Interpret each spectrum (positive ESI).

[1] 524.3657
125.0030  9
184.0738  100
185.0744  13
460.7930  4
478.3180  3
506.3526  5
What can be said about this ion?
Ion formula C26H55NO7P+; adduct and structure open. Likely class: Glycerophospholipids. Estimated probability 1.00. tR 45.7 min.

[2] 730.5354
125.0018  5 C2H6O4P+
166.0603  3
184.0743  100
185.0770  6
727.4548  6
728.4529  6
730.5251  5
Best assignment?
Likely formula C40H76NO8P ([M+H]+, ion C40H77NO8P+). Likely class: Glycerophospholipids. Estimated probability 0.91. tR 45.9 min.

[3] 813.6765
119.9655  6
125.0003  10 C2H6O4P+
146.9772  5
150.1237  8
181.8160  8
184.0733  100 C5H15NO4P+
185.0766  22
396.8571  7
627.5231  9 C36H72N2O4P+ loss of C11H22O2
810.6065  17
811.6049  9
813.6816  13 C47H94N2O6P+ (precursor)
Which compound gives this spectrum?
Likely formula C47H93N2O6P ([M+H]+, ion C47H94N2O6P+). Estimated probability 0.92. tR 46.1 min.

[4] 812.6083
125.0014  4 C2H6O4P+
146.9795  4
171.1258  5
184.0738  100
185.0768  5
207.9947  6
626.5775  4
674.7478  4
768.2675  5
808.5626  9
808.6502  4
809.5703  15
810.0291  5
810.6046  29
Which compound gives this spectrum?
Lipid PC 38:3 (C46H86NO8P, [M+H]+); chains and positions are not fixed. Estimated probability 1.00. tR 46.7 min.

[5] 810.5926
124.9982  4 C2H6O4P+
146.9822  6
184.0747  100
185.0754  10
626.5195  6
627.5199  6
806.5745  10
807.5834  9
808.5841  12
810.5941  19 C46H85NO8P+ (precursor)
Best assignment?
Likely formula C46H84NO8P ([M+H]+, ion C46H85NO8P+). Estimated probability 0.97. tR 47.7 min.

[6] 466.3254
98.9816  4
155.0121  16
222.9073  5
294.3164  100 C20H40N+ loss of C3H9O6P
295.3187  29
312.3250  21 C20H42NO+ loss of C3H7O5P
313.3212  10
360.8477  4
392.2976  6
394.3106  6 C20H45NO4P+ loss of C3H4O2
424.9020  6
448.3246  13
449.3208  6
466.3303  85 C23H49NO6P+ (precursor)
What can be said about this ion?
Likely formula C23H48NO6P ([M+H]+, ion C23H49NO6P+). Estimated probability 0.96. tR 47.9 min.
Possible structures for C23H48NO6P [M+H]+ (probability): 0.09 CCCCCCCCC=CCCCCCCCCNCCOP(=O)(O)OCC(O)CO (in silico) | 0.91 other

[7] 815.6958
146.9830  12 C4H4O4P+
150.1274  27 C10H16N+
164.0075  10
184.0735  100 C5H15NO4P+
185.0762  20
186.0780  9
478.3225  9
526.8038  7
811.5761  11
812.5272  11
812.5984  17
813.5993  17
813.6629  19
815.7067  9 C47H96N2O6P+ (precursor)
Which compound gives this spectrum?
Likely formula C47H95N2O6P ([M+H]+, ion C47H96N2O6P+). Estimated probability 0.95. tR 48.5 min.

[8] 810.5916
146.9840  28 C4H4O4P+
150.1275  6 C10H16N+
164.9871  4
184.0755  100
185.0781  7
603.5279  4
625.5123  9 C34H74O7P+ loss of C12H11NO
749.5059  4
808.5833  13
Best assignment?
Likely formula C46H84NO8P ([M+H]+, ion C46H85NO8P+). Estimated probability 0.91. tR 49.3 min.

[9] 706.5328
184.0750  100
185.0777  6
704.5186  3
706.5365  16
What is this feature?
Likely formula C38H76NO8P ([M+H]+, ion C38H77NO8P+). Likely class: Glycerophospholipids. Estimated probability 0.98. tR 49.9 min.

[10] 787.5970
125.0021  6
146.9826  5 C4H4O4P+
184.0743  100
185.0770  9
186.0773  5
579.5292  5
603.5309  5
603.5748  5
731.4844  6
756.5980  7
757.5483  6 C41H78N2O8P+ loss of C2H6
783.5578  13
784.5780  8
787.6068  23
Identity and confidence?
Likely formula C43H80NO8P ([M+NH4]+, ion C43H84N2O8P+). Estimated probability 0.90. tR 50.3 min.

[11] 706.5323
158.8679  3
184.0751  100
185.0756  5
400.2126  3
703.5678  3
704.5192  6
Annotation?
Likely formula C38H76NO8P ([M+H]+, ion C38H77NO8P+). Estimated probability 0.96. tR 50.4 min.

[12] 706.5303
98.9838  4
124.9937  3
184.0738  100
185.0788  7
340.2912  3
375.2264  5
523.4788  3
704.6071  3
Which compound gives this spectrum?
Likely formula C38H76NO8P ([M+H]+, ion C38H77NO8P+). Estimated probability 0.97. tR 51.0 min.

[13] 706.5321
124.9975  5
184.0727  100 C5H15NO4P+
184.1155  8
185.0757  14
543.5369  9 C34H71O4+ loss of C4H6NO4P
552.3311  5
562.6035  8
563.5321  5
627.4498  9
641.4995  10
706.5352  88 C38H77NO8P+ (precursor)
Identity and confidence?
Likely formula C38H76NO8P ([M+H]+, ion C38H77NO8P+). Estimated probability 0.92. tR 51.5 min.

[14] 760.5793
146.9867  4
164.0103  4 C4H7NO4P+
184.0733  100 C5H15NO4P+
185.0757  10
551.5110  6
663.4407  4
665.4540  4
756.5435  9
757.4921  4
757.5517  11
758.4655  4
758.5494  5
758.6391  6
760.5814  31 C42H83NO8P+ (precursor)
What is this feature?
Lipid PC 34:1 (C42H82NO8P, [M+H]+); chains and positions are not fixed. Estimated probability 1.00. tR 52.1 min.

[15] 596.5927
111.1188  6 C8H15+
136.1114  6
283.2654  64 C18H35O2+
284.2664  11
285.2617  6
296.1749  6
311.2942  36 C20H39O2+
312.3250  83 C20H42NO+
313.3276  35
330.3246  7
340.3562  100 C22H46NO+
341.3617  16
567.3623  8
596.5967  87 C38H78NO3+ (precursor)
What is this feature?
Ion formula C38H78NO3+; adduct and structure open. Estimated probability 1.00. tR 52.3 min.

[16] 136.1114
106.0660  4 C7H8N+ loss of C2H6
107.0727  4
120.0819  16 C8H10N+ loss of CH4
121.0890  100
122.0924  6
134.0976  7
136.1127  51 C9H14N+ (precursor)
What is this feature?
Ion formula C9H14N+; adduct and structure open. Estimated probability 0.92. tR 53.6 min.

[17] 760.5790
184.0735  100 C5H15NO4P+
185.0822  7 C9H13O4+
191.1747  7
439.2218  7
506.2474  7
573.4855  6
722.9487  9
723.4227  6
723.4611  11
756.5662  8
757.4550  6
757.9600  9
758.5695  7
760.5808  33 C42H83NO8P+ (precursor)
Which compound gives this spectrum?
Lipid PC 34:1 (C42H82NO8P, [M+H]+); chains and positions are not fixed. Estimated probability 0.97. tR 54.0 min.

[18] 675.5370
125.0011  6 C2H6O4P+
184.0745  100
185.0736  7
241.1297  4
254.1946  4
675.5459  14 C37H76N2O6P+ (precursor)
What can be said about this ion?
Likely formula C37H75N2O6P ([M+H]+, ion C37H76N2O6P+). Likely class: Sphingolipids. Estimated probability 0.98. tR 56.6 min.

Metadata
Species: Homo sapiens
Mass spectrometer: maXis
Study design: Metabolomics of human cystic fibrosis lung tissue samples analysed by mass spectrometry.
Clinical group: cystic fibrosis
Method: maXis instrument
Material: lung tissue
Study: CysticFibrosis LungTissue
Repository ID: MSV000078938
